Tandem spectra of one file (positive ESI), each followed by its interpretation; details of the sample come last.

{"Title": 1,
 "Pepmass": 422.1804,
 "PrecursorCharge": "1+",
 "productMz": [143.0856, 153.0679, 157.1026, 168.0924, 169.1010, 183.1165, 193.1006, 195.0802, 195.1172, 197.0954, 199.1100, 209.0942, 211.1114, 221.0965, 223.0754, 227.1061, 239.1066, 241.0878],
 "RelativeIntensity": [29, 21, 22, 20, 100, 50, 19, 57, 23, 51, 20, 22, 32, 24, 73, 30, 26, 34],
 "ion": ["C11H11+", "", "", "C13H12+•", "C13H13+", "C14H15+", "C15H13+", "C14H11O+", "C15H15+", "C14H13O+", "C14H15O+", "C15H13O+", "C15H15O+", "C16H13O+", "C15H11O2+", "C15H15O2+", "C16H15O2+", "C18H11N+•"]}
Interpretation: The ion is C21H28NO8+. Estimated probability 0.97. RT = 2.0 min

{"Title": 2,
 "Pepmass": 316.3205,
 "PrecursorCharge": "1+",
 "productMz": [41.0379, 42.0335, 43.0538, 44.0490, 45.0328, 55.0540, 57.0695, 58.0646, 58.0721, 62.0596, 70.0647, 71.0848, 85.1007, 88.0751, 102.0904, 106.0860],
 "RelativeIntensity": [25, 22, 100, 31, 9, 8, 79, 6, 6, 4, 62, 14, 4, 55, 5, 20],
 "ion": ["C3H5+", "C2H4N+", "C3H7+", "C2H6N+", "C2H5O+", "C4H7+", "C4H9+", "C3H8N+", "", "C2H8NO+", "C4H8N+", "C5H11+", "C6H13+", "C4H10NO+", "C5H12NO+", "C4H12NO2+"]}
Interpretation: Ion C19H42NO2+, likely [M+H]+ of C19H41NO2; structure open. Likely class: Organonitrogen compounds. Estimated probability 0.94. RT = 1.8 min.
Chance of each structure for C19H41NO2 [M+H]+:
  0.44 2-[2-hydroxyethyl(pentadecyl)amino]ethanol, CCCCCCCCCCCCCCCN(CCO)CCO
  0.04 2-[2-hydroxyethyl(13-methyltetradecyl)amino]ethanol, CC(C)CCCCCCCCCCCCN(CCO)CCO
  0.52 none of these

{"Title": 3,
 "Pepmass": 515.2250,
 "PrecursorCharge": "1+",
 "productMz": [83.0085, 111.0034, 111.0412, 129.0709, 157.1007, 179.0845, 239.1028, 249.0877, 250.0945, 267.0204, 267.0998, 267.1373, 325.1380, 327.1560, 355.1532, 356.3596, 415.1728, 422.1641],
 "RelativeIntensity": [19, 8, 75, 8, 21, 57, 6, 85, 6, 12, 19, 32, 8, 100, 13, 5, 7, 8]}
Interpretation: Unknown. RT = 2.7 min

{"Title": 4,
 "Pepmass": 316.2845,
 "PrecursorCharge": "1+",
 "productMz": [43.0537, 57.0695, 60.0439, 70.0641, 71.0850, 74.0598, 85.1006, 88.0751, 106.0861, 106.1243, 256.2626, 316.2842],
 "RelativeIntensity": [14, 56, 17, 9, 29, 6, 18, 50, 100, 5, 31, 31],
 "ion": ["", "C4H9+", "C2H6NO+", "C4H8N+", "C5H11+", "C3H8NO+", "C6H13+", "C4H10NO+", "C4H12NO2+", "", "", "C18H38NO3+ (precursor)"]}
Interpretation: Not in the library, but it fragments like Thr-C14:0 (CCCCCCCCCCCCCC(=O)NC(C(=O)O)C(C)O) offset by -13.9793 = +H2 -O. 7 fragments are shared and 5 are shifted. Ion C18H38NO3+, neutral C18H37NO3. The link is tentative. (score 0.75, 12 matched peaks). RT = 1.7 min

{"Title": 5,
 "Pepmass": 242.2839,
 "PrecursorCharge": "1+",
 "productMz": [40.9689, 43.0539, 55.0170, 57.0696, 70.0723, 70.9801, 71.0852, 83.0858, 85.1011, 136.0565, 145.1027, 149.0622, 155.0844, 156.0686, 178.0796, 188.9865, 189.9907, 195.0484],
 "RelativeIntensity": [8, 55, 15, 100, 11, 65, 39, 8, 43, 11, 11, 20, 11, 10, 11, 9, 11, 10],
 "ion": ["", "C3H7+", "", "C4H9+", "", "", "C5H11+", "C6H11+", "C6H13+", "", "", "", "", "", "", "", "", ""]}
Interpretation: The ion is C16H36N+. Likely class: Organonitrogen compounds. Estimated probability 1.00. RT = 2.0 min

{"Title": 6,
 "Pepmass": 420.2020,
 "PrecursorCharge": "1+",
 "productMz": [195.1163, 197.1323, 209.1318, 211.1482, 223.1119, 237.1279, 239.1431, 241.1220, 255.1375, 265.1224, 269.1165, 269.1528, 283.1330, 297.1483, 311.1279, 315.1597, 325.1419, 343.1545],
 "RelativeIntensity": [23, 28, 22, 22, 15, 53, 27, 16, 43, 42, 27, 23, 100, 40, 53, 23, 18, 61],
 "ion": ["C15H15+", "C15H17+", "C16H17+", "C16H19+", "C16H15O+", "C17H17O+", "C17H19O+", "C16H17O2+", "C17H19O2+", "", "C17H17O3+", "C18H21O2+", "C18H19O3+", "C19H21O3+", "C19H19O4+", "C19H23O4+", "C20H21O4+ (loss of C2H9NO3)", "C20H23O5+ (loss of C2H7NO2)"]}
Interpretation: Ion C22H30NO7+, likely [M+NH4]+ of C22H26O7; structure open. Estimated probability 0.96. RT = 2.3 min.
Chance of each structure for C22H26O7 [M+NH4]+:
  0.08 C=C1CC23CC1CCC2C12OC(=O)C(C)(C4OC4C1OC(C)=O)C2C3C(=O)OC
  0.07 C=CC1(C)CCC2C(C)(COC(C)=O)C3C=C4C=C(OC)OC(=O)C1C42OC3=O
  0.85 none of these

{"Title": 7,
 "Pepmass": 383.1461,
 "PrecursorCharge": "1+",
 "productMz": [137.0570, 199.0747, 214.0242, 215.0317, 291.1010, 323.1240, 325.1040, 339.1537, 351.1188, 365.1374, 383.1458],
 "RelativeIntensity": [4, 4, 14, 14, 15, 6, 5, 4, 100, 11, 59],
 "ion": ["C6H10NaO2+", "C13H11O2+", "", "", "C19H15O3+ (loss of CH9NaO3)", "C18H20NaO4+ (loss of C2H4O2)", "", "C19H24NaO4+ (loss of CO2)", "C19H20NaO5+ (loss of CH4O)", "C20H22NaO5+ (loss of H2O)", "C20H24NaO6+ (precursor)"]}
Interpretation: Ion C20H24NaO6+, likely [M+Na]+ of C20H24O6; structure open. Estimated probability 0.92. RT = 2.1 min

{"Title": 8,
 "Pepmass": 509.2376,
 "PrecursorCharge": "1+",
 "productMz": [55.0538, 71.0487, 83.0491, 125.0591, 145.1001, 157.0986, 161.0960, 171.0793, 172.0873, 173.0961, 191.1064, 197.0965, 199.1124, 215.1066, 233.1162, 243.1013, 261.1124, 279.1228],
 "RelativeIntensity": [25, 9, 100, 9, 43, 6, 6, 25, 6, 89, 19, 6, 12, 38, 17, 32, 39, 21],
 "ion": ["", "", "C5H7O+", "C7H9O2+", "C11H13+", "", "C11H13O+", "C12H11O+", "", "C12H13O+", "C12H15O2+", "C14H13O+", "C14H15O+", "C14H15O2+", "C14H17O3+", "C15H15O3+", "C15H17O4+", "C15H19O5+"]}
Interpretation: C26H36O10, [M+H]+: Nortrilobolide or an isomer (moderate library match). CC=C(C)C(=O)OC1CC2C(=C1C)C1OC(=O)C(C)(O)C1(O)C(OC(=O)CCC)CC2(C)OC(C)=O. (Carboxylic acids and derivatives). RT = 2.6 min

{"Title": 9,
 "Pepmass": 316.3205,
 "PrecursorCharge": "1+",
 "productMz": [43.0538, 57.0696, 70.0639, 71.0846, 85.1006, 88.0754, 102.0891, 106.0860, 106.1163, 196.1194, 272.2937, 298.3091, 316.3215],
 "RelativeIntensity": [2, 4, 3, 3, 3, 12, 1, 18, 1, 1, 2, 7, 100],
 "ion": ["", "C4H9+", "C4H8N+", "C5H11+", "C6H13+", "C4H10NO+", "", "C4H12NO2+", "", "", "C17H38NO+ (loss of C2H4O)", "C19H40NO+ (loss of H2O)", "C19H42NO2+ (precursor)"]}
Interpretation: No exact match. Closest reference: Lauryldiethanolamine, CCCCCCCCCCCCN(CCO)CCO ([M+H]+ 274.2741), shifted by +42.0470 (+C3H6). (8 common, 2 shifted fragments) Likely C19H41NO2, observed as [M+H]+. The scaffold is a hypothesis. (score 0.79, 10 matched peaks). RT = 1.8 min

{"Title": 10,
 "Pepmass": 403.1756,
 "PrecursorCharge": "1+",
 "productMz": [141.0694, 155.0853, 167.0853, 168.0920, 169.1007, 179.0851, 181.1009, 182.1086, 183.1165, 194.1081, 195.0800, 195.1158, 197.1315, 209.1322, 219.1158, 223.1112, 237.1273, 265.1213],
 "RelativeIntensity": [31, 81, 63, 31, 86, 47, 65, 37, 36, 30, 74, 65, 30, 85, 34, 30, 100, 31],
 "ion": ["C11H9+", "C12H11+", "C13H11+", "C13H12+•", "C13H13+", "C14H11+", "C14H13+", "C14H14+•", "C14H15+", "C15H14+•", "C14H11O+", "C15H15+", "C15H17+", "C16H17+", "C17H15+", "C16H15O+", "C17H17O+", "C18H17O2+"]}
Interpretation: The ion is C22H27O7+. Another ion of the same compound would help confirm this. Estimated probability 0.90. RT = 2.3 min

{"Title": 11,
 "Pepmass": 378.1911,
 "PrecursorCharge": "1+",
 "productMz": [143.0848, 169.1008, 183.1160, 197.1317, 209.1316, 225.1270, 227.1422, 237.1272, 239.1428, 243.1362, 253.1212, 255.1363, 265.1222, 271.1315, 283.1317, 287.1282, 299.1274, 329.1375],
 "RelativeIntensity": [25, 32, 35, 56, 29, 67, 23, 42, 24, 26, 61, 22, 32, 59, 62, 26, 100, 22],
 "ion": ["C11H11+", "C13H13+", "C14H15+", "C15H17+", "C16H17+", "C16H17O+", "C16H19O+", "C17H17O+", "C17H19O+", "C16H19O2+", "C17H17O2+", "C17H19O2+", "C18H17O2+", "C17H19O3+", "C18H19O3+ (loss of C2H9NO3)", "C17H19O4+ (loss of C3H9NO2)", "C18H19O4+ (loss of C2H9NO2)", "C19H21O5+ (loss of CH7NO)"]}
Interpretation: Ion C20H28NO6+, likely [M+NH4]+ of C20H24O6; structure open. Estimated probability 0.96. RT = 1.8 min

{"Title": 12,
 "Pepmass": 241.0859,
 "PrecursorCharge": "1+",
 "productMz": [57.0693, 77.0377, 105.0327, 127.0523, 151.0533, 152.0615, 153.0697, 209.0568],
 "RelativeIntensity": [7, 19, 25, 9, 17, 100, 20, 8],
 "ion": ["", "C6H5+", "C7H5O+", "", "C12H7+ (loss of C3H6O3)", "C12H8+•", "C12H9+ (loss of C3H4O3)", ""]}
Interpretation: Level 3: C15H12O3 | [M+H]+ | Methyl 2-benzoylbenzoate or isomer | COC(=O)c1ccccc1C(=O)c1ccccc1. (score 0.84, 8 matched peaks). RT = 2.2 min

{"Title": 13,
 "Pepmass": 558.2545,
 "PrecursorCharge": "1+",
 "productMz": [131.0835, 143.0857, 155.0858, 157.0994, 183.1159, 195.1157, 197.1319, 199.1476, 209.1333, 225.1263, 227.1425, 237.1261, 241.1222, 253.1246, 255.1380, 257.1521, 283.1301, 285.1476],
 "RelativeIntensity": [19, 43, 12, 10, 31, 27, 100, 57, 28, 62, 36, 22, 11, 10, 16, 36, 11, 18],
 "ion": ["", "C11H11+", "C12H11+", "", "C14H15+", "C15H15+", "C15H17+", "C15H19+", "C16H17+", "C16H17O+", "C16H19O+", "C17H17O+", "C16H17O2+", "", "C17H19O2+", "C17H21O2+", "C18H19O3+", "C18H21O3+"]}
Interpretation: Ion C26H40NO12+, likely [M+NH4]+ of C26H36O12; structure open. Estimated probability 0.90. RT = 1.5 min

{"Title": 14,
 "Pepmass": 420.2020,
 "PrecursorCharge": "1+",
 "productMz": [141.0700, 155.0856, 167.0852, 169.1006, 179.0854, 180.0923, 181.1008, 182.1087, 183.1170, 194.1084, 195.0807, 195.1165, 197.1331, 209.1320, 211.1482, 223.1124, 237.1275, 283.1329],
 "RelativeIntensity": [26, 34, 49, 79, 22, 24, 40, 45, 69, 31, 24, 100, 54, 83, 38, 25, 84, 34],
 "ion": ["C11H9+", "C12H11+", "C13H11+", "C13H13+", "C14H11+", "C14H12+•", "C14H13+", "C14H14+•", "C14H15+", "C15H14+•", "C14H11O+", "C15H15+", "C15H17+", "C16H17+", "C16H19+", "C16H15O+", "C17H17O+", "C18H19O3+"]}
Interpretation: Ion C22H30NO7+, likely [M+NH4]+ of C22H26O7; structure open. Estimated probability 0.93. RT = 2.3 min.
Chance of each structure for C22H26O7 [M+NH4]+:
  0.06 C=C1CC23CC1CCC2C12OC(=O)C(C)(C4OC4C1OC(C)=O)C2C3C(=O)OC
  0.06 C=C1CC23CC1(OC(C)=O)CCC2C12CCC(=O)C(C)(C(=O)O1)C2C3C(=O)OC
  0.88 none of these

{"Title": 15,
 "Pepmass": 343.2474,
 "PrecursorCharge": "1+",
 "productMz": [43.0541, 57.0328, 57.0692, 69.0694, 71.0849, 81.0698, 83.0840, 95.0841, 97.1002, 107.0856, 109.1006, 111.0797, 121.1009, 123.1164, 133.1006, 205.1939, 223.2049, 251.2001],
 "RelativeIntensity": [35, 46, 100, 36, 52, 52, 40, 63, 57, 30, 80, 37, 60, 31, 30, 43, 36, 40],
 "ion": ["", "C3H5O+", "C4H9+", "C5H9+", "C5H11+", "C6H9+", "", "C7H11+", "C7H13+", "C8H11+", "C8H13+", "C7H11O+", "C9H13+", "C9H15+", "", "", "", "C16H27O2+ (loss of C3H8O3)"]}
Interpretation: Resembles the [M+H-H2O]+ spectrum of MG 16:1 (m/z 311.2581); the precursor differs by +O2. (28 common, 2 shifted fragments) That gives C19H35O5+. Treat the relationship as a lead only. RT = 2.1 min

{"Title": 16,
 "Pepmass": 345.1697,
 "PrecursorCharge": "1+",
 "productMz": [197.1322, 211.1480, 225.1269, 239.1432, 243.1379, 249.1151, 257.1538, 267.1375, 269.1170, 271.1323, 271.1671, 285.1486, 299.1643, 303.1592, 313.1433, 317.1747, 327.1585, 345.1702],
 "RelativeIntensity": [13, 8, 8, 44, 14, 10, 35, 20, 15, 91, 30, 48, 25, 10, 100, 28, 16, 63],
 "ion": ["C15H17+", "C16H19+", "C16H17O+", "C17H19O+", "C16H19O2+", "", "C17H21O2+ (loss of C3H4O3)", "C18H19O2+ (loss of C2H6O3)", "C17H17O3+ (loss of C3H8O2)", "C17H19O3+ (loss of C3H6O2)", "C18H23O2+ (loss of C2H2O3)", "C18H21O3+ (loss of C2H4O2)", "C19H23O3+ (loss of CH2O2)", "C18H23O4+ (loss of C2H2O)", "C19H21O4+ (loss of CH4O)", "C19H25O4+ (loss of CO)", "C20H23O4+ (loss of H2O)", "C20H25O5+ (precursor)"]}
Interpretation: Ion formula probably C20H25O5+. Estimated probability 0.80. RT = 2.4 min

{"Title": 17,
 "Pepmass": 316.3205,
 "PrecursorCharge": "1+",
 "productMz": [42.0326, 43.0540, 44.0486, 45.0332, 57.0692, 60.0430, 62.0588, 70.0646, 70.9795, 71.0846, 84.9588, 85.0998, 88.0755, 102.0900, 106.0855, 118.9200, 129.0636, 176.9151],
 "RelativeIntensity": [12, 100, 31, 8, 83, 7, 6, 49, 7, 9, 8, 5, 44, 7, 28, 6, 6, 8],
 "ion": ["C2H4N+", "C3H7+", "C2H6N+", "C2H5O+", "C4H9+", "", "C2H8NO+", "C4H8N+", "", "C5H11+", "", "C6H13+", "C4H10NO+", "C5H12NO+", "C4H12NO2+", "", "", ""]}
Interpretation: Ion C19H42NO2+, likely [M+H]+ of C19H41NO2; structure open. Likely class: Organonitrogen compounds. Estimated probability 0.93. RT = 1.9 min.
Chance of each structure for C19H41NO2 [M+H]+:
  0.44 2-[2-hydroxyethyl(pentadecyl)amino]ethanol, CCCCCCCCCCCCCCCN(CCO)CCO
  0.04 2-[2-hydroxyethyl(13-methyltetradecyl)amino]ethanol, CC(C)CCCCCCCCCCCCN(CCO)CCO
  0.52 none of these

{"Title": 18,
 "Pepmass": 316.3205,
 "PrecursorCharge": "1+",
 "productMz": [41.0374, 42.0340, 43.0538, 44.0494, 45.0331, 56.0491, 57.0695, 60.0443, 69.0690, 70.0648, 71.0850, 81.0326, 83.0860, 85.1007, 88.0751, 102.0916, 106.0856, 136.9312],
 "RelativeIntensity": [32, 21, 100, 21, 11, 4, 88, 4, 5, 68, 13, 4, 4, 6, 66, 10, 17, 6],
 "ion": ["C3H5+", "C2H4N+", "C3H7+", "C2H6N+", "C2H5O+", "C3H6N+", "C4H9+", "C2H6NO+", "C5H9+", "C4H8N+", "C5H11+", "", "C6H11+", "C6H13+", "C4H10NO+", "C5H12NO+", "C4H12NO2+", ""]}
Interpretation: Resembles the [M+H]+ spectrum of 2,2'-(Tetradecylimino)diethanol (CCCCCCCCCCCCCCN(CCO)CCO, m/z 302.3054); the precursor differs by +CH2. 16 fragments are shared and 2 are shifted. So [M+H]+ of C19H41NO2. Reads as one more CH2 (methylated form or homolog). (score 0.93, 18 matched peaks). RT = 1.8 min

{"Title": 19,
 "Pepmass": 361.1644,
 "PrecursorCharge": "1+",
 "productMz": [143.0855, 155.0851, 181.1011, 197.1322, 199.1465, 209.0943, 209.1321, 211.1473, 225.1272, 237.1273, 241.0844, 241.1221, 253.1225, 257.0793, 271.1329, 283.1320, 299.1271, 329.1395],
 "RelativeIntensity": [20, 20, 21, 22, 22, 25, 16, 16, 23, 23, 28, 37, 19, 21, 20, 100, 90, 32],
 "ion": ["C11H11+", "C12H11+", "C14H13+", "C15H17+", "C15H19+", "C15H13O+", "C16H17+", "C16H19+", "C16H17O+", "C17H17O+", "C15H13O3+", "C16H17O2+", "C17H17O2+", "C15H13O4+", "C17H19O3+ (loss of C3H6O3)", "C18H19O3+ (loss of C2H6O3)", "C18H19O4+ (loss of C2H6O2)", "C19H21O5+ (loss of CH4O)"]}
Interpretation: Ion C20H25O6+, likely [M+H]+ of C20H24O6; structure open. Estimated probability 0.94. RT = 1.8 min

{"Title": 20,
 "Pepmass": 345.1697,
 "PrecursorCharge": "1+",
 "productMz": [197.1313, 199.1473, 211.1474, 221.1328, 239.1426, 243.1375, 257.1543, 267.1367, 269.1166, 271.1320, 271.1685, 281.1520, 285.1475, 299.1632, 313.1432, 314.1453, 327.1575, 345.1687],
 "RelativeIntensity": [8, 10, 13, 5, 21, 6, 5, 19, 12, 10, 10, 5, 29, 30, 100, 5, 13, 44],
 "ion": ["C15H17+", "C15H19+", "C16H19+", "C17H17+", "C17H19O+", "C16H19O2+", "C17H21O2+ (loss of C3H4O3)", "C18H19O2+ (loss of C2H6O3)", "C17H17O3+ (loss of C3H8O2)", "C17H19O3+ (loss of C3H6O2)", "C18H23O2+ (loss of C2H2O3)", "C19H21O2+ (loss of CH2O2 + H2O)", "C18H21O3+ (loss of C2H4O2)", "C19H23O3+ (loss of CH2O2)", "C19H21O4+ (loss of CH4O)", "", "C20H23O4+ (loss of H2O)", "C20H25O5+ (precursor)"]}
Interpretation: Ion formula probably C20H25O5+. Estimated probability 0.80. RT = 2.6 min

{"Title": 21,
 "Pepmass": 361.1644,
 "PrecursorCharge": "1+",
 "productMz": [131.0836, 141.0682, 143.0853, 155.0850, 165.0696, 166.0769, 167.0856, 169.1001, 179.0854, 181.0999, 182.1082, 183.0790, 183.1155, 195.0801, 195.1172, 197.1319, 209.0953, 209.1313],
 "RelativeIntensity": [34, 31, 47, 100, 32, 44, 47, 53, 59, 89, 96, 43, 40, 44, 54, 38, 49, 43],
 "ion": ["", "C11H9+", "C11H11+", "C12H11+", "C13H9+", "C13H10+•", "C13H11+", "C13H13+", "C14H11+", "C14H13+", "C14H14+•", "C13H11O+", "C14H15+", "C14H11O+", "C15H15+", "C15H17+", "C15H13O+", "C16H17+"]}
Interpretation: Ion C20H25O6+, likely [M+H]+ of C20H24O6; structure open. Estimated probability 0.95. RT = 1.8 min

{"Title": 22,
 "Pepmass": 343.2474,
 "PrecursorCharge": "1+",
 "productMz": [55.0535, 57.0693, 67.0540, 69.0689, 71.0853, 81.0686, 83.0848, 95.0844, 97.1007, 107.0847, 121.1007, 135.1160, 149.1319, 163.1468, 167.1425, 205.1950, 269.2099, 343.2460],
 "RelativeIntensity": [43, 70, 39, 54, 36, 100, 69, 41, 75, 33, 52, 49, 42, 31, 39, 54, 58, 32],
 "ion": ["C4H7+", "C4H9+", "C5H7+", "C5H9+", "C5H11+", "C6H9+", "C6H11+", "C7H11+", "C7H13+", "C8H11+", "C9H13+", "C10H15+", "C11H17+", "C12H19+", "C11H19O+", "", "C16H29O3+ (loss of C3H6O2)", "C19H35O5+ (precursor)"]}
Interpretation: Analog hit: MG 16:1 | [M+H-H2O]+ | delta +31.9898 | +O2. (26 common, 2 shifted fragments) Ion formula C19H35O5+. Suggests two more oxygens. Treat the relationship as a lead only. RT = 2.1 min

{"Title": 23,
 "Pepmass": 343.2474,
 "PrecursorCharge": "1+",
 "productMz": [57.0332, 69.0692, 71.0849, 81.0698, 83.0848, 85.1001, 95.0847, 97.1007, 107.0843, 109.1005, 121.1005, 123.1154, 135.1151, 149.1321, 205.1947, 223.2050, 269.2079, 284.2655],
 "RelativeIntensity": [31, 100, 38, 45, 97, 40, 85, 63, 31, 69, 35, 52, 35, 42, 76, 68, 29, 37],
 "ion": ["C3H5O+", "C5H9+", "C5H11+", "C6H9+", "C6H11+", "C6H13+", "C7H11+", "C7H13+", "C8H11+", "C8H13+", "C9H13+", "C9H15+", "", "C11H17+", "", "", "", ""]}
Interpretation: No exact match. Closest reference: MG 16:1 ([M+H-H2O]+ 311.2581), shifted by +31.9898 (+O2). (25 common, 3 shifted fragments) Ion formula C19H35O5+. The link is tentative. RT = 2.1 min

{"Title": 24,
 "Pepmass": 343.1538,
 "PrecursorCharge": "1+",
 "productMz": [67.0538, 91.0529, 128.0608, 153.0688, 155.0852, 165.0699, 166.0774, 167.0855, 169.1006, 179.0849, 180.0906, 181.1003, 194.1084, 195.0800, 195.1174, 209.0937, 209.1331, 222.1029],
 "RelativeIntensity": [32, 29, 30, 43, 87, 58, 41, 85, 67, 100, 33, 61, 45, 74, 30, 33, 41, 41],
 "ion": ["C5H7+", "C7H7+", "C10H8+•", "C12H9+", "C12H11+", "C13H9+", "C13H10+•", "C13H11+", "C13H13+", "C14H11+", "", "C14H13+", "C15H14+•", "C14H11O+", "C15H15+", "", "C16H17+", "C16H14O+•"]}
Interpretation: The ion is C20H23O5+. Estimated probability 0.93. RT = 2.3 min

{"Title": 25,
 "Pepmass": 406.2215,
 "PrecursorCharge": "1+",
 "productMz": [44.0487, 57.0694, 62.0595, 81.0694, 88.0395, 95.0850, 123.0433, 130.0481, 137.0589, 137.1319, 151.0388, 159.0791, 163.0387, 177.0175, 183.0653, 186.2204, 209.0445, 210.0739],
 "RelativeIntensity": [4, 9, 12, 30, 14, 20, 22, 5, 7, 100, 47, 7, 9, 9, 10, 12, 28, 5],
 "ion": ["C2H6N+", "C4H9+", "C2H8NO+", "C6H9+", "C3H6NO2+", "C7H11+", "C7H7O2+", "", "C8H9O2+", "C10H17+", "C8H7O3+", "C11H11O+", "C9H7O3+", "C9H5O4+", "C9H11O4+", "", "C10H9O5+", "C10H12NO4+"]}
Interpretation: Ion C22H32NO6+, likely [M+H]+ of C22H31NO6; structure open. Likely class: Prenol lipids. Estimated probability 0.95. RT = 1.9 min

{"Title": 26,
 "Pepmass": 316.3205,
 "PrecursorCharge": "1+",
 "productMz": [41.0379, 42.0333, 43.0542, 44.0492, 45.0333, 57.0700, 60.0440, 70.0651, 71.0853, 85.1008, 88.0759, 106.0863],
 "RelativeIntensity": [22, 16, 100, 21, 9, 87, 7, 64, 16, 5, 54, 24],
 "ion": ["C3H5+", "C2H4N+", "C3H7+", "C2H6N+", "C2H5O+", "C4H9+", "C2H6NO+", "C4H8N+", "C5H11+", "C6H13+", "C4H10NO+", "C4H12NO2+"]}
Interpretation: Ion C19H42NO2+, likely [M+H]+ of C19H41NO2; structure open. Likely class: Organonitrogen compounds. Estimated probability 0.94. RT = 1.7 min.
Chance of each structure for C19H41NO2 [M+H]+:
  0.44 2-[2-hydroxyethyl(pentadecyl)amino]ethanol, CCCCCCCCCCCCCCCN(CCO)CCO
  0.04 2-[2-hydroxyethyl(13-methyltetradecyl)amino]ethanol, CC(C)CCCCCCCCCCCCN(CCO)CCO
  0.52 none of these

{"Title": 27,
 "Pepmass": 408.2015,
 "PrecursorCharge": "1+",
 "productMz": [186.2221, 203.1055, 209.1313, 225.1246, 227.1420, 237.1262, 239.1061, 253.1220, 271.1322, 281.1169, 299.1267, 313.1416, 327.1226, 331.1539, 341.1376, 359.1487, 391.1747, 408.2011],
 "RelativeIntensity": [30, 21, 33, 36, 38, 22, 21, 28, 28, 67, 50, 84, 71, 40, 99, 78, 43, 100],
 "ion": ["", "C13H15O2+", "C16H17+", "", "C16H19O+", "", "", "", "C17H19O3+", "C18H17O3+", "C18H19O4+", "C19H21O4+ (loss of C2H9NO3)", "C19H19O5+ (loss of C2H11NO2)", "C19H23O5+ (loss of C2H7NO2)", "C20H21O5+ (loss of CH9NO2)", "C20H23O6+ (loss of CH7NO)", "C21H27O7+ (loss of NH3)", "C21H30NO7+ (precursor)"]}
Interpretation: Ion C21H30NO7+, likely [M+NH4]+ of C21H26O7; structure open. Estimated probability 0.97. RT = 1.9 min

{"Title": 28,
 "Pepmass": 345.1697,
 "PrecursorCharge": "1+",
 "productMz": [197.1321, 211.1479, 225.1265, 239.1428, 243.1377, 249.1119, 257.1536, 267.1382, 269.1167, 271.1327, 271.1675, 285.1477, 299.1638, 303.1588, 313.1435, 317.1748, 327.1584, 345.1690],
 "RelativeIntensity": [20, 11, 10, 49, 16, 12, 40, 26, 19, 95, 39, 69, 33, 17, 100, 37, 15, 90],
 "ion": ["C15H17+", "C16H19+", "C16H17O+", "C17H19O+", "C16H19O2+", "C14H17O4+ (loss of C6H8O)", "C17H21O2+ (loss of C3H4O3)", "C18H19O2+ (loss of C2H6O3)", "C17H17O3+ (loss of C3H8O2)", "C17H19O3+ (loss of C3H6O2)", "C18H23O2+ (loss of C2H2O3)", "C18H21O3+ (loss of C2H4O2)", "C19H23O3+ (loss of CH2O2)", "C18H23O4+ (loss of C2H2O)", "C19H21O4+ (loss of CH4O)", "C19H25O4+ (loss of CO)", "C20H23O4+ (loss of H2O)", "C20H25O5+ (precursor)"]}
Interpretation: Ion formula probably C20H25O5+. Estimated probability 0.80. RT = 2.5 min

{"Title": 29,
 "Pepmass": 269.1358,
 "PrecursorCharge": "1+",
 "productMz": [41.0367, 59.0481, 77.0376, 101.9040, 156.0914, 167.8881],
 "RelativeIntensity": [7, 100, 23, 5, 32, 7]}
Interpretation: No confident match or formula. RT = 1.6 min

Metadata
Species: Thapsia garganica
Preparation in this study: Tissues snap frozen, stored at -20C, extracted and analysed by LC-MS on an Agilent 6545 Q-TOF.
Title: Thapsia Chemical Defense
